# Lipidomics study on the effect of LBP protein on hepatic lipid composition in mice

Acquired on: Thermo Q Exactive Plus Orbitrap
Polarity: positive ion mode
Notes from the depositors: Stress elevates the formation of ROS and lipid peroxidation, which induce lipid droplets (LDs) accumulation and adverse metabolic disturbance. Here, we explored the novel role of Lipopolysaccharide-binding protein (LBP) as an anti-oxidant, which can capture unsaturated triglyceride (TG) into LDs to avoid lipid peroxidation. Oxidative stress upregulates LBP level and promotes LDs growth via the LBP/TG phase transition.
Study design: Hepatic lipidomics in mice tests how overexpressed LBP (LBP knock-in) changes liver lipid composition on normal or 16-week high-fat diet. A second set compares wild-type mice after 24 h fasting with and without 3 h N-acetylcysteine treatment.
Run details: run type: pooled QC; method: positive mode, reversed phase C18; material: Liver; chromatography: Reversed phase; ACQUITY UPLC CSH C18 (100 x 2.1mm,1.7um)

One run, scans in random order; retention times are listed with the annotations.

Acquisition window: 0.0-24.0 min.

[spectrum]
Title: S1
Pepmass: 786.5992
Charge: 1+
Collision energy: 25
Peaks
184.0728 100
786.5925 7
[M+H]+ of PC 36:2, C44H84NO8P (rule-based lipid annotation). Only the total of carbons and double bonds is known. Elutes at 0.6 min.

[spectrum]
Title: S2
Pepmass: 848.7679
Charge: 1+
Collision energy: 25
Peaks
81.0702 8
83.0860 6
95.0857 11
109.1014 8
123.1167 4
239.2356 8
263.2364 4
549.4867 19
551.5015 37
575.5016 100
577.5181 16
Main product ions: 577.5181 C37H69O4+, 549.4867 C35H65O4+. [M+NH4]+ of TG 50:2, C53H98O6 (rule-based lipid annotation). Sum composition; the individual chains are not resolved. Elutes at 0.0 min.

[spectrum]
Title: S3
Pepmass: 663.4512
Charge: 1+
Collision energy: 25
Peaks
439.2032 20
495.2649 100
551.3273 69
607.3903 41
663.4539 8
Fragment formulas: 551.3273 C34H48O4P+, 495.2649 C30H40O4P+. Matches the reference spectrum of Tris(2,4-di-tert-butylphenyl)phosphate. Formula C42H63O4P, ion [M+H]+, structure CC(C)(C)c1ccc(OP(=O)(Oc2ccc(C(C)(C)C)cc2C(C)(C)C)Oc2ccc(C(C)(C)C)cc2C(C)(C)C)c(C(C)(C)C)c1. Belongs to Organic acids and derivatives > Organic phosphoric acids and derivatives. Elutes at 1.4 min.

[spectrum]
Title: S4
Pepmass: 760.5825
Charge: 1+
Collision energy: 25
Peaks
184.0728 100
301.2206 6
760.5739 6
PC 34:1, C42H82NO8P, [M+H]+; phosphatidylcholine by its class-specific fragments. Sum composition; the individual chains are not resolved. Elutes at 0.5 min.

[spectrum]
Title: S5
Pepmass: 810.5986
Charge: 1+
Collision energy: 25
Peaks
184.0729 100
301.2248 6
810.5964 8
Level 3: PC 38:4 | C46H84NO8P | [M+H]+. Only the total of carbons and double bonds is known. Elutes at 0.3 min.

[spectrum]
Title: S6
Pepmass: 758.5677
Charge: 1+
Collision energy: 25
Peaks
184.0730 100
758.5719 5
phosphatidylcholine; PC 34:2; C42H80NO8P; [M+H]+. Only the total of carbons and double bonds is known. Elutes at 0.2 min.

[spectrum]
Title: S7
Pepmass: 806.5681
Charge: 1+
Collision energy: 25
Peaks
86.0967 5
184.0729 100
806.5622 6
Assigned ions: 184.0729 C5H15NO4P+, 86.0967 C5H12N+. phosphatidylcholine; PC 38:6; C46H80NO8P; [M+H]+. Elutes at 0.6 min.

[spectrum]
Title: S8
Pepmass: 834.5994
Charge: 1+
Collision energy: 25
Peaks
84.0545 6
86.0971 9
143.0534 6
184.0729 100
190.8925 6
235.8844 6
Level 3: PC 40:6 | C48H84NO8P | [M+H]+. Only the total of carbons and double bonds is known. Elutes at 0.3 min.

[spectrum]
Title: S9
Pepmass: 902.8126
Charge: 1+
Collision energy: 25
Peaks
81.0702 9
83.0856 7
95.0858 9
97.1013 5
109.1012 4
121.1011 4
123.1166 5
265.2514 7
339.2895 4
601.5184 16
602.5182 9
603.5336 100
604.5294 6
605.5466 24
Fragments: 603.5336 C39H71O4+, 601.5184 C39H69O4+. Lipid: TG 54:3 (C57H104O6, [M+NH4]+). Sum composition; the individual chains are not resolved. Elutes at 1.2 min.

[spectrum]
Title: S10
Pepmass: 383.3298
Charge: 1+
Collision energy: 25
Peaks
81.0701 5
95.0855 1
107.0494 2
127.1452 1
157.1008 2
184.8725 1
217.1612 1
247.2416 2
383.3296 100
Composition C27H43O+; not identified further. Likely class: Steroids and steroid derivatives. Confidence 1.00. Elutes at 0.9 min.

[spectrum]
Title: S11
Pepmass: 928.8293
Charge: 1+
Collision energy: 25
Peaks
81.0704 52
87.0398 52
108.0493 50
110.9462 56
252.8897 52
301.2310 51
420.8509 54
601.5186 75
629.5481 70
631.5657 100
[M+NH4]+ of TG 56:4, C59H106O6 (rule-based lipid annotation). Elutes at 0.7 min.

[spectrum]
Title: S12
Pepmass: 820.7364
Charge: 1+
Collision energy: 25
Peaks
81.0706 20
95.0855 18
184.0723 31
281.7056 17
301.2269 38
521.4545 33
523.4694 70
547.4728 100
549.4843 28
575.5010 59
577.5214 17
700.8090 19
Level 3: TG 48:2 | C51H94O6 | [M+NH4]+. Only the total of carbons and double bonds is known. Elutes at 0.3 min.

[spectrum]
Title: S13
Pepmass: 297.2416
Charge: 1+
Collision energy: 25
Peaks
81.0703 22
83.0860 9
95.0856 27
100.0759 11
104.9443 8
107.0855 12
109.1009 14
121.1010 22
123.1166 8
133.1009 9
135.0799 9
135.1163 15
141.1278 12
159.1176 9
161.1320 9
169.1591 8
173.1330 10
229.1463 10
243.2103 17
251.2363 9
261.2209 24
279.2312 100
Composition C18H33O3+; not identified further. Confidence 1.00. Elutes at 0.5 min.

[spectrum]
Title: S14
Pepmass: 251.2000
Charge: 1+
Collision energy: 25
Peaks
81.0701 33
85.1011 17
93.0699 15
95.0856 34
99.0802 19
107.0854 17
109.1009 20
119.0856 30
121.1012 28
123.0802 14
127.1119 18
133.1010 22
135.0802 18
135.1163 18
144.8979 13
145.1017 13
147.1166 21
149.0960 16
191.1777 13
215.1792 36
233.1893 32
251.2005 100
Composition C16H27O2+; not identified further. Confidence 1.00. Elutes at 0.1 min.
